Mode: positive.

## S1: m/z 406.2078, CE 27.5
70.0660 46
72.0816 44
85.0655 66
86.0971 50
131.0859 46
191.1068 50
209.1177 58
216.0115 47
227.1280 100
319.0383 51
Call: Ion formula C18H32NO9+; adduct and structure open.

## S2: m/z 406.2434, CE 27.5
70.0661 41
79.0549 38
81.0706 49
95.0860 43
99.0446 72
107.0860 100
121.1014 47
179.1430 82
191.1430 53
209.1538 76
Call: Ion formula C19H36NO8+; adduct and structure open.

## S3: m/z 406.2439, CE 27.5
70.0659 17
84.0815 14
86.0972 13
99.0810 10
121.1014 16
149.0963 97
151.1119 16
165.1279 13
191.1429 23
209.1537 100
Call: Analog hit: icariside B5 | CC1=CC(=O)CC(C)(C)C1(O)CCC(C)OC1OC(CO)C(O)C(O)C1O | [M+H]+ | delta +17.0265 | +H3N. Ion formula C19H36NO8+. Treat the relationship as a lead only.

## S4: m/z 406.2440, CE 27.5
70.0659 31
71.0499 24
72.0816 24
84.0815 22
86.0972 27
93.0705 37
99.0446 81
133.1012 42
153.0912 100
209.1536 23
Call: Ion formula C19H36NO8+; adduct and structure open.

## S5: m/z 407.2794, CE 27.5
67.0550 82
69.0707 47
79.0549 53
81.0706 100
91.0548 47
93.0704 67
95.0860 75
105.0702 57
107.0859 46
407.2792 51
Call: Ion formula C24H39O5+; adduct and structure open.

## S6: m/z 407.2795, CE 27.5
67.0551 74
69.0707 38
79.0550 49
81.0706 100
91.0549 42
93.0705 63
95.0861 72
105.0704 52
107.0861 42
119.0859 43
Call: Ion formula C24H39O5+; adduct and structure open.

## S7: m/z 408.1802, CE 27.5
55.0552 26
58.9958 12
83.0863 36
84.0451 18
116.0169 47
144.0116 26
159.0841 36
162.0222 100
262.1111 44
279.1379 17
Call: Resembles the [M+H]+ spectrum of S-hexyl-glutathione (CCCCCCSCC(NC(=O)CCC(N)C(=O)O)C(=O)NCC(=O)O, m/z 392.1850); the precursor differs by +O. Ion C16H30N3O7S+, neutral C16H29N3O7S. Treat the relationship as a lead only.

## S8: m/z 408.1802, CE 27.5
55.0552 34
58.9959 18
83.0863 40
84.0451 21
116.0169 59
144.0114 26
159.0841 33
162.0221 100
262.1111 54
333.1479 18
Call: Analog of S-hexyl-glutathione (CCCCCCSCC(NC(=O)CCC(N)C(=O)O)C(=O)NCC(=O)O); mass difference +15.9949, +O. So [M+H]+ of C16H29N3O7S. Treat the relationship as a lead only.

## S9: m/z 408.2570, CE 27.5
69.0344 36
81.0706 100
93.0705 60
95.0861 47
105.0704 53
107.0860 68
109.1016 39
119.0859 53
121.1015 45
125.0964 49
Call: C23H38NO3S+; most likely C23H37NO3S as [M+H]+. No structure assigned.

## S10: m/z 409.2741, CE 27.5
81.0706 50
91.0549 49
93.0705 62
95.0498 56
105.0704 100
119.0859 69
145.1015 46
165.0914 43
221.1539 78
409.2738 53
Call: Ion formula C27H37O3+; adduct and structure open.

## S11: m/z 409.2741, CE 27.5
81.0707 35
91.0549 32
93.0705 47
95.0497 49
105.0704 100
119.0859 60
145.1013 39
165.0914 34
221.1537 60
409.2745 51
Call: Ion formula C27H37O3+; adduct and structure open.

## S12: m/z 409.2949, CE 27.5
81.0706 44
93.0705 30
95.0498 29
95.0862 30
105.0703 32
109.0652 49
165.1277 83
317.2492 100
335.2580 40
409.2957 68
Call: C24H41O5+; most likely C24H40O5 as [M+H]+. No structure assigned.

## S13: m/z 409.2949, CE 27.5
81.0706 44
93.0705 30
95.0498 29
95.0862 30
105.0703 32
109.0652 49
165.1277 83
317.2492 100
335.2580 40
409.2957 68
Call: C24H41O5+; most likely C24H40O5 as [M+H]+. No structure assigned.

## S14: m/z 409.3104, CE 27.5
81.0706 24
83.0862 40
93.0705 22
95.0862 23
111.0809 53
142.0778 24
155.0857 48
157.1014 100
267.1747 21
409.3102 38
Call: Ion formula C28H41O2+; adduct and structure open.

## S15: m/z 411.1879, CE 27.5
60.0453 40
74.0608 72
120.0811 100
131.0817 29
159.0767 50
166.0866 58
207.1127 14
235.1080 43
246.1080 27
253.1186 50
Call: C18H27N4O7+; most likely C18H26N4O7 as [M+H]+. No structure assigned.
Possible structures for C18H26N4O7 [M+H]+ (probability): CC(O)C(N)C(=O)NCC(=O)NC(CO)C(=O)NC(Cc1ccccc1)C(=O)O (in silico) (0.24); none of these (0.76)

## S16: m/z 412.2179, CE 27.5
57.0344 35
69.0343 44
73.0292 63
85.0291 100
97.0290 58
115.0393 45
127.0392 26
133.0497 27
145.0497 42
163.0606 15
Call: 3-Hexenylvicianoside, CCC=CCCOC1OC(COC2OCC(O)C(O)C2O)C(O)C(O)C1O or a close isomer (C17H30O10, [M+NH4]+).
Possible structures for C17H30O10 [M+NH4]+ (probability): 3-Hexenylvicianoside, CCC=CCCOC1OC(COC2OCC(O)C(O)C2O)C(O)C(O)C1O (0.20); none of these (0.80)

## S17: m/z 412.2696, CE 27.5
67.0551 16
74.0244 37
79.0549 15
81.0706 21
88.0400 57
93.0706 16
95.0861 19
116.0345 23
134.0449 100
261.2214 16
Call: C22H38NO6+; most likely C22H37NO6 as [M+H]+. No structure assigned.

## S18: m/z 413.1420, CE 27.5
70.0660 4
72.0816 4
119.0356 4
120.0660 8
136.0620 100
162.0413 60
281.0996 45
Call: Putatively N6-Threonylcarbamoyladenosine (C15H20N6O8, [M+H]+): CC(O)C(NC(=O)Nc1ncnc2c1ncn2C1OC(CO)C(O)C1O)C(=O)O.

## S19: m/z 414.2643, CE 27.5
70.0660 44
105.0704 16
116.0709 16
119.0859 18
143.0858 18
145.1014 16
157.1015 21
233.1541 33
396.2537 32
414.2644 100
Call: Ion formula C25H36NO4+; adduct and structure open.

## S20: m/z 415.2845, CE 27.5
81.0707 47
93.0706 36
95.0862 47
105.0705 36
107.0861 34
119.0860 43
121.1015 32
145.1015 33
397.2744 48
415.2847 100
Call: The ion is best explained as C26H39O4+.

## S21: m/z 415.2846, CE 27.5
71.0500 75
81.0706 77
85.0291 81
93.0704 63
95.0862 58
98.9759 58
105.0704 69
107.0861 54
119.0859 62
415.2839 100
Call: Ion formula C26H39O4+; adduct and structure open.

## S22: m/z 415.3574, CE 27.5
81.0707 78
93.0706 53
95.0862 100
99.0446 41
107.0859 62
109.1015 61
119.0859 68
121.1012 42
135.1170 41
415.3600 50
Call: C28H47O2+; most likely C28H46O2 as [M+H]+. No structure assigned.
Possible structures for C28H46O2 [M+H]+ (probability): 7-Ketocampesterol, CC(C)C(C)CCC(C)C1CCC2C3C(=O)C=C4CC(O)CCC4(C)C3CCC12C (0.12); CC(C)C(C)CCC(C)C1CCC2C3C(C=O)=C4CC(O)CCC4(C)C3CCC12C (0.10); 5a-Campestan-3,6-dion, CC(C)C(C)CCC(C)C1CCC2C3CC(=O)C4CC(=O)CCC4(C)C3CCC12C (0.04); CCC(CCCC1CCC2C3C(=O)C=C4CC(O)CCC4(C)C3CCC12C)C(C)C (0.04); CC(CCCC(C)(C)C)C1CCC2C3C(=O)C=C4CC(O)CCC4(C)C3CCC12C (0.03); none of these (0.67)

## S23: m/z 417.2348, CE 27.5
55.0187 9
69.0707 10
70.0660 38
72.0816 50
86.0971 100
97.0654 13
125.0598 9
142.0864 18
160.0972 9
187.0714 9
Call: C18H33N4O7+; most likely C18H32N4O7 as [M+H]+. No structure assigned.

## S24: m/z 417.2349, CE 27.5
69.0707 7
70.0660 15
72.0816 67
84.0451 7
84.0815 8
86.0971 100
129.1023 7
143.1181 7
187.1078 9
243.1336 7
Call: C18H33N4O7+; most likely C18H32N4O7 as [M+H]+. No structure assigned.

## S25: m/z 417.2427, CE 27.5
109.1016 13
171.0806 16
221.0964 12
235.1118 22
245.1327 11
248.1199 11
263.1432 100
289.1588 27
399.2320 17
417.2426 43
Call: Best ion formula, uncertain: C28H33O3+.

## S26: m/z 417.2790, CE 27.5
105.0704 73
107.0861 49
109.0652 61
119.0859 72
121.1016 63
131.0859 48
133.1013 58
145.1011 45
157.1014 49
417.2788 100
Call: Best ion formula, uncertain: C29H37O2+.

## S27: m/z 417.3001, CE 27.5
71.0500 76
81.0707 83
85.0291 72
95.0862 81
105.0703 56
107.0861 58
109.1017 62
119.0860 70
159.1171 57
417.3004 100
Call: Ion formula C26H41O4+; adduct and structure open.

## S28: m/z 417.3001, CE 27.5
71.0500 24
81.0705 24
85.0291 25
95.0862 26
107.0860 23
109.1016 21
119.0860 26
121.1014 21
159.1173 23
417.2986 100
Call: No confident match or formula.

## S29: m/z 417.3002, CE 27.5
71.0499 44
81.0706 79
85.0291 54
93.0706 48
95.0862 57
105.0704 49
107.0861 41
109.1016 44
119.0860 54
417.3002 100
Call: Ion formula C26H41O4+; adduct and structure open.

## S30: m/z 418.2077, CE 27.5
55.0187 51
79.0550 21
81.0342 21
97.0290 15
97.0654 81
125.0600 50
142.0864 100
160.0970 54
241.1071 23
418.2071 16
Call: Best ion formula, uncertain: C19H32NO9+.

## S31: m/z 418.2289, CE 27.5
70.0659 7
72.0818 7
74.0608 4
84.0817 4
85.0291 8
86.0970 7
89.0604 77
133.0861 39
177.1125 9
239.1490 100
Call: C16H36NO11+; most likely C16H32O11 as [M+NH4]+. No structure assigned. Class: Organooxygen compounds.
Possible structures for C16H32O11 [M+NH4]+ (probability): OCCOCCOCCOCCOCCOC1OC(CO)C(O)C(O)C1O (in silico) (0.20); none of these (0.80)

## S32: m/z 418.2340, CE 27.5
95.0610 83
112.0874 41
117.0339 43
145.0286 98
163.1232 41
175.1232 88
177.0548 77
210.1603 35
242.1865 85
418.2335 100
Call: Best ion formula, uncertain: C22H32N3O5+.

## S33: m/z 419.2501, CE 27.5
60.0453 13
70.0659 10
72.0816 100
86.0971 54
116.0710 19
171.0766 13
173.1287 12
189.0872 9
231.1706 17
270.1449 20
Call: C18H35N4O7+; most likely C18H34N4O7 as [M+H]+. No structure assigned.
Possible structures for C18H34N4O7 [M+H]+ (probability): CC(C)CC(NC(=O)C(NC(=O)C(NC(=O)C(N)CO)C(C)O)C(C)C)C(=O)O (0.22); CCC(C)C(NC(=O)C(NC(=O)C(NC(=O)C(N)CO)C(C)O)C(C)C)C(=O)O (in silico) (0.03); none of these (0.75)

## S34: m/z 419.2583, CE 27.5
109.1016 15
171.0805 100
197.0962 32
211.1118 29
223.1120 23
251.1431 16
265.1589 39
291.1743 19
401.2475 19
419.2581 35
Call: Best ion formula, uncertain: C28H35O3+.

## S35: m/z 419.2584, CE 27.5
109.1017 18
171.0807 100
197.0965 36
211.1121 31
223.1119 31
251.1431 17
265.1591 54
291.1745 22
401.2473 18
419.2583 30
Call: Best ion formula, uncertain: C28H35O3+.

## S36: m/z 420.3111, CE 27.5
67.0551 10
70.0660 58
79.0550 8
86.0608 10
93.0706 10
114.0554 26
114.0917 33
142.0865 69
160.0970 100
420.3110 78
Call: C25H42NO4+; most likely C25H41NO4 as [M+H]+. No structure assigned.

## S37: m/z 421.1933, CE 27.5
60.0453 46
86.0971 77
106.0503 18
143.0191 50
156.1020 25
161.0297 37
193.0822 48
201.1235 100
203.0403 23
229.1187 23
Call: C16H29N4O9+; most likely C16H28N4O9 as [M+H]+. No structure assigned.
Possible structures for C16H28N4O9 [M+H]+ (probability): CCC(C)C(NC(=O)C(N)CC(=O)O)C(=O)NC(CO)C(=O)NC(CO)C(=O)O (in silico) (0.20); none of these (0.80)

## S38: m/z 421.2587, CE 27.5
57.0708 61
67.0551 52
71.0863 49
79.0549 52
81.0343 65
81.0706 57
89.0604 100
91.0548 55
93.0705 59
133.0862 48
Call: Ion formula C24H37O6+; adduct and structure open.

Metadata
Organism listed for the study: Lycium chinense
Mass spectrometer: Q Exactive
Dataset: Reference metabolome of Lycium chinense, several tissues, redundant spectra removed
